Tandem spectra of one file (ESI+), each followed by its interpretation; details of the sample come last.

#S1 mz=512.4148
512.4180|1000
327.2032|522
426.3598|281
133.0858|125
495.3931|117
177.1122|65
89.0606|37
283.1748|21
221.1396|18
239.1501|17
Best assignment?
The ion is C26H58NO8+. Likely class: Organooxygen compounds. (p = 0.99). Retention 1.6 min.
Fragment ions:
512.4180: C26H58NO8+ (precursor)
426.3598: C25H48NO4+ (loss of CH10O4)
327.2032: C14H31O8+
177.1122: C8H17O4+
133.0858: C6H13O3+
89.0606: C4H9O2+

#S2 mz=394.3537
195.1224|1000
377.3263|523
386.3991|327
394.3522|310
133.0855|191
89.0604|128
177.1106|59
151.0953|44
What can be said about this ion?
Likely formula C21H44O5 ([M+NH4]+, ion C21H48NO5+). Likely class: Organooxygen compounds. (p = 0.94). Retention 2.2 min.
Fragment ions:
394.3522: C21H48NO5+ (precursor)
377.3263: C21H45O5+ (loss of NH3)
195.1224: C8H19O5+
151.0953: C6H15O4+
Candidates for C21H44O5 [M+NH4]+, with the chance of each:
0.26 2-[2-[2-(2-tridecoxyethoxy)ethoxy]ethoxy]ethanol, CCCCCCCCCCCCCOCCOCCOCCOCCO
0.03 2-[2-[2-[2-(11-methyldodecoxy)ethoxy]ethoxy]ethoxy]ethanol, CC(C)CCCCCCCCCCOCCOCCOCCOCCO
0.71 other

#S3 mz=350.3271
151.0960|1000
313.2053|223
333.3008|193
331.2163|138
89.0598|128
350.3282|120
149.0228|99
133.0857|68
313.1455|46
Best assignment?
Likely formula C19H40O4 ([M+NH4]+, ion C19H44NO4+). Likely class: Organooxygen compounds. (p = 0.95). Retention 2.3 min.
Fragment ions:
350.3282: C19H44NO4+ (precursor)
333.3008: C19H41O4+ (loss of NH3)
151.0960: C6H15O4+
Candidates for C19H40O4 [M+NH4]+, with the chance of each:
0.50 2-[2-(2-tridecoxyethoxy)ethoxy]ethanol, CCCCCCCCCCCCCOCCOCCOCCO
0.50 other

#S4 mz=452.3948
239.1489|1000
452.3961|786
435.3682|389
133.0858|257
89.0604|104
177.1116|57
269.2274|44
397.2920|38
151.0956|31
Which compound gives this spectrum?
Likely formula C24H50O6 ([M+NH4]+, ion C24H54NO6+). Likely class: Organooxygen compounds. (p = 0.98). Retention 2.5 min.
Fragment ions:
452.3961: C24H54NO6+ (precursor)
435.3682: C24H51O6+ (loss of NH3)
239.1489: C10H23O6+
Candidates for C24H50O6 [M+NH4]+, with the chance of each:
0.43 CCCCCCCCCCCCCCOCCOCCOCCOCCOCCO
0.05 CCCCCCCCCCCCC(C)OCCOCCOCCOCCOCCO (in silico)
0.52 other

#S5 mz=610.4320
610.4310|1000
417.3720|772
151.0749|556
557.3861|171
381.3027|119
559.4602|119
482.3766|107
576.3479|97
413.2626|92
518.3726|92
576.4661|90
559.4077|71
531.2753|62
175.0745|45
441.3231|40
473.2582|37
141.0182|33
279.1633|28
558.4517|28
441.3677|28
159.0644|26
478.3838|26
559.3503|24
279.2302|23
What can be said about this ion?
Likely formula C34H56O8 ([M+NH4]+, ion C34H60NO8+). Likely class: Prenol lipids. (p = 0.92). Retention 3.0 min.
Fragment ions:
610.4310: C34H60NO8+ (precursor)
557.3861: C34H53O6+ (loss of 2 H2O + NH3)
441.3231: C25H45O6+
417.3720: C28H49O2+
175.0745: C11H11O2+
151.0749: C9H11O2+
141.0182: C6H5O4+
Candidates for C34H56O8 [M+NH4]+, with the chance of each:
0.19 Cc1c(OC2OC(C(=O)O)C(O)C(O)C2O)cc2c(c1C)OC(C)(CCCC(C)CCCC(C)CCCC(C)C)CC2 (in silico)
0.81 other

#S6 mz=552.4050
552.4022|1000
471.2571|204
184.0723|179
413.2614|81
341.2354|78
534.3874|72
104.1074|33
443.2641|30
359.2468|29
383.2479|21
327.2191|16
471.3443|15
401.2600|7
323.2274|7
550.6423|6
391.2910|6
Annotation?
LPC 20:0, C28H58NO7P, [M+H]+; lysophosphatidylcholine by its class-specific fragments. The spectrum gives chain length, not branching or attachment site. Retention 3.2 min.
Fragment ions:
552.4022: C28H59NO7P+ (precursor)
534.3874: C28H57NO6P+ (loss of H2O)
471.3443: C23H52O7P+ (loss of C5H7N)
184.0723: C5H15NO4P+
104.1074: C5H14NO+

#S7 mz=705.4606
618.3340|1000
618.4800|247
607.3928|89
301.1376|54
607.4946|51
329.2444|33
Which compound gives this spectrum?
No annotation. Retention 3.3 min.

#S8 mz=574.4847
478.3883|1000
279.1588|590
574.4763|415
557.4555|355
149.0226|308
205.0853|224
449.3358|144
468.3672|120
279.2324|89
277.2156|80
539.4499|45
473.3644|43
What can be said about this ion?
Tentative composition C36H64NO4+. (p = 0.65). Retention 3.6 min.
Fragment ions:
574.4763: C36H64NO4+ (precursor)
557.4555: C36H61O4+ (loss of NH3)
478.3883: C29H52NO4+ (loss of C7H12)
473.3644: C30H49O4+
279.2324: C18H31O2+
279.1588: C16H23O4+
277.2156: C18H29O2+
205.0853: C12H13O3+
149.0226: C8H5O3+

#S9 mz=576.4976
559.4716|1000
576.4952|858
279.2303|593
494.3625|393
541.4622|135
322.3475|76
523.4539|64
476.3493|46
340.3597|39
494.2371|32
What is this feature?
Likely formula C36H62O4 ([M+NH4]+, ion C36H66NO4+). (p = 0.95). Retention 3.8 min.
Fragment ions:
576.4952: C36H66NO4+ (precursor)
559.4716: C36H63O4+ (loss of NH3)
541.4622: C36H61O3+ (loss of H2O + NH3)
523.4539: C36H59O2+ (loss of 2 H2O + NH3)
322.3475: C22H44N+
279.2303: C18H31O2+

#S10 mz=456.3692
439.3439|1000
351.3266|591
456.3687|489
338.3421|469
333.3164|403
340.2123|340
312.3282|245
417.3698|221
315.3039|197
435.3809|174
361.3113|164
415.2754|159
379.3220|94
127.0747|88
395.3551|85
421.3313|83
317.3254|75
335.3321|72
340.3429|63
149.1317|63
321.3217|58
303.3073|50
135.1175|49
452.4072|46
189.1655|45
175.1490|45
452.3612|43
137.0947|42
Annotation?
The ion is C26H50NO5+. (p = 0.99). Retention 4.0 min.
Fragment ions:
456.3687: C26H50NO5+ (precursor)
439.3439: C26H47O5+ (loss of NH3)
421.3313: C26H45O4+ (loss of H2O + NH3)
379.3220: C24H43O3+ (loss of C2H7NO2)
361.3113: C24H41O2+ (loss of C2H9NO3)
351.3266: C23H43O2+
338.3421: C22H44NO+
335.3321: C23H43O+
333.3164: C23H41O+
315.3039: C23H39+
175.1490: C13H19+
149.1317: C11H17+
137.0947: C9H13O+
135.1175: C10H15+
127.0747: C7H11O2+

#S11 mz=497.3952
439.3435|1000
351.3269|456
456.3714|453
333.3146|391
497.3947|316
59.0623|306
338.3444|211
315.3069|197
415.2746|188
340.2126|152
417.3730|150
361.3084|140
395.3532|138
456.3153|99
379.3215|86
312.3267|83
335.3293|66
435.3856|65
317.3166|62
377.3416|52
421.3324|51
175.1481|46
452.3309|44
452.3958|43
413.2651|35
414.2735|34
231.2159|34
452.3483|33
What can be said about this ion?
The ion is C28H53N2O5+. This ion alone may not settle the call. (p = 0.92). Retention 4.0 min.
Fragment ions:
497.3947: C28H53N2O5+ (precursor)
439.3435: C26H47O5+ (loss of C2H6N2)
421.3324: C26H45O4+ (loss of C2H8N2O)
395.3532: C25H47O3+
379.3215: C24H43O3+
377.3416: C25H45O2+
351.3269: C23H43O2+
340.2126: C18H30NO5+
335.3293: C23H43O+
333.3146: C23H41O+
317.3166: C18H41N2O2+
312.3267: C20H42NO+
175.1481: C13H19+

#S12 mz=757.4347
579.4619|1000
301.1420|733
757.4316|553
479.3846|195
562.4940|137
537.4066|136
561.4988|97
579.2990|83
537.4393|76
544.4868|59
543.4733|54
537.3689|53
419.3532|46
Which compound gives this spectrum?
Unassigned. Retention 4.2 min.

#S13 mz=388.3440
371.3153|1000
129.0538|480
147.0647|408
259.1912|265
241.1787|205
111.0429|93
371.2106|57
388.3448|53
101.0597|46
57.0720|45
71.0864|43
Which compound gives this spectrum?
The ion is C22H46NO4+. Likely class: Fatty Acyls. (p = 1.00). Retention 4.2 min.
Fragment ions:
388.3448: C22H46NO4+ (precursor)
371.3153: C22H43O4+ (loss of NH3)
259.1912: C14H27O4+
147.0647: C6H11O4+
129.0538: C6H9O3+
111.0429: C6H7O2+
101.0597: C5H9O2+
71.0864: C5H11+

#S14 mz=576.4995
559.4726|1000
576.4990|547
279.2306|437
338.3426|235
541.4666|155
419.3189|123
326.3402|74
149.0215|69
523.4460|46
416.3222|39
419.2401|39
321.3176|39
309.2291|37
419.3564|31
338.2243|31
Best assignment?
The ion is C36H66NO4+. (p = 1.00). Retention 4.3 min.
Fragment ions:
576.4990: C36H66NO4+ (precursor)
559.4726: C36H63O4+ (loss of NH3)
523.4460: C36H59O2+ (loss of 2 H2O + NH3)
338.3426: C22H44NO+
326.3402: C21H44NO+
279.2306: C18H31O2+

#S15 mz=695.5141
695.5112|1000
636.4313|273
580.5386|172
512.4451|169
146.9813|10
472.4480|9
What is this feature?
Lipid SM 32:2;O2 (C37H73N2O6P, [M+Na]+); chains and positions are not fixed. (p = 0.96). Retention 4.4 min.
Fragment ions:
695.5112: C37H73N2NaO6P+ (precursor)
636.4313: C34H64NNaO6P+ (loss of C3H9N)

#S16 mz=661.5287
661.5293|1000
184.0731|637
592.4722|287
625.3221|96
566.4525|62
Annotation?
Fragments are those of a sphingomyelin. Mass fits SM 31:1;O2, C36H73N2O6P, as [M+H]+. Sum composition; the individual chains are not resolved. Retention 4.6 min.
Fragment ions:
661.5293: C36H74N2O6P+ (precursor)
566.4525: C30H65NO6P+ (loss of C6H9N)
184.0731: C5H15NO4P+

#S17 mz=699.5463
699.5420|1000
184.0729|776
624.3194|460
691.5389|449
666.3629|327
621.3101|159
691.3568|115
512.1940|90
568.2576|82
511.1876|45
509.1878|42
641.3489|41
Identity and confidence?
Level 3: SM 34:3;O2 | C39H75N2O6P | [M+H]+. Retention 4.7 min.
Fragment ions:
699.5420: C39H76N2O6P+ (precursor)
184.0729: C5H15NO4P+

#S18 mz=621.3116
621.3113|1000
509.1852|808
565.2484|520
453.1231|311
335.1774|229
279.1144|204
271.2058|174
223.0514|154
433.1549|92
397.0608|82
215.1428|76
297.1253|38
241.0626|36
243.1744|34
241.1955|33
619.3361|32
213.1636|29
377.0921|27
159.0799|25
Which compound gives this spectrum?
Likely formula C33H50O7P2 ([M+H]+, ion C33H51O7P2+). Likely class: Benzene and substituted derivatives. (p = 0.96). Retention 4.7 min.
Fragment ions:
621.3113: C33H51O7P2+ (precursor)
565.2484: C29H43O7P2+ (loss of C4H8)
509.1852: C25H35O7P2+
453.1231: C21H27O7P2+
433.1549: C19H31O7P2+
397.0608: C17H19O7P2+
271.2058: C19H27O+
243.1744: C17H23O+
241.1955: C18H25+
223.0514: C11H12O3P+
215.1428: C15H19O+
Candidates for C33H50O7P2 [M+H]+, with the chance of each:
0.30 CC(C)(C)c1ccc(OP2OCC3(CO2)COP(=O)(Oc2ccc(C(C)(C)C)cc2C(C)(C)C)OC3)c(C(C)(C)C)c1
0.04 CC(C)(C)c1ccc(OP2(=O)OCC3(CO2)COP(=O)(c2ccc(C(C)(C)C)cc2C(C)(C)C)OC3)c(C(C)(C)C)c1 (in silico)
0.66 other

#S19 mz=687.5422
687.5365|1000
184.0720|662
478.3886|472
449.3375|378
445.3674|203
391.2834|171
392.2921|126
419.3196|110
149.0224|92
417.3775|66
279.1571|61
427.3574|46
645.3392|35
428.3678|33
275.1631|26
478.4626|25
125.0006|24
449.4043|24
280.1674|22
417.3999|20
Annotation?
sphingomyelin; SM 33:2;O2; C38H75N2O6P; [M+H]+. Sum composition; the individual chains are not resolved. Retention 4.9 min.
Fragment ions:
687.5365: C38H76N2O6P+ (precursor)
449.3375: C24H50O5P+
392.2921: C20H43NO4P+
184.0720: C5H15NO4P+
149.0224: C8H5O3+

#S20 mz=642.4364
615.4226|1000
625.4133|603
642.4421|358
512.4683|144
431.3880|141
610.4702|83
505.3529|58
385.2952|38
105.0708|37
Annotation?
Precursor ion composition C35H62N3NaO4P+; no structure assigned. Retention 4.9 min.
Fragment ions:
642.4421: C35H62N3NaO4P+ (precursor)
625.4133: C35H59N2NaO4P+ (loss of NH3)
615.4226: C34H61N2NaO4P+ (loss of HCN)

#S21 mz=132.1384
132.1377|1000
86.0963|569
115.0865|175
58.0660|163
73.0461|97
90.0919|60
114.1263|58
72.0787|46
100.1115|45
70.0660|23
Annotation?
Likely formula C7H17NO ([M+H]+, ion C7H18NO+). Likely class: Organonitrogen compounds. (p = 0.91). Retention 5.0 min.
Fragment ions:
132.1377: C7H18NO+ (precursor)
114.1263: C7H16N+ (loss of H2O)
100.1115: C6H14N+ (loss of CH4O)
90.0919: C4H12NO+ (loss of C3H6)
86.0963: C5H12N+ (loss of C2H6O)
58.0660: C3H8N+ (loss of C4H10O)

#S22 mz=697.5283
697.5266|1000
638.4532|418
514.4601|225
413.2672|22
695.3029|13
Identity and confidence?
Lipid SM 32:1;O2 (C37H75N2O6P, [M+Na]+); chains and positions are not fixed. (p = 0.95). Retention 5.0 min.
Fragment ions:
697.5266: C37H75N2NaO6P+ (precursor)
638.4532: C34H66NNaO6P+ (loss of C3H9N)

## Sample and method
Sample: method: QTOF positive mode; run type: pooled QC
Data set: Metabolomics Workbench ST000681 - GNPS - Retinal tissue knockout to study efflux of cholesterol (AGCA1/G1 double KO - TY and LysM cre)
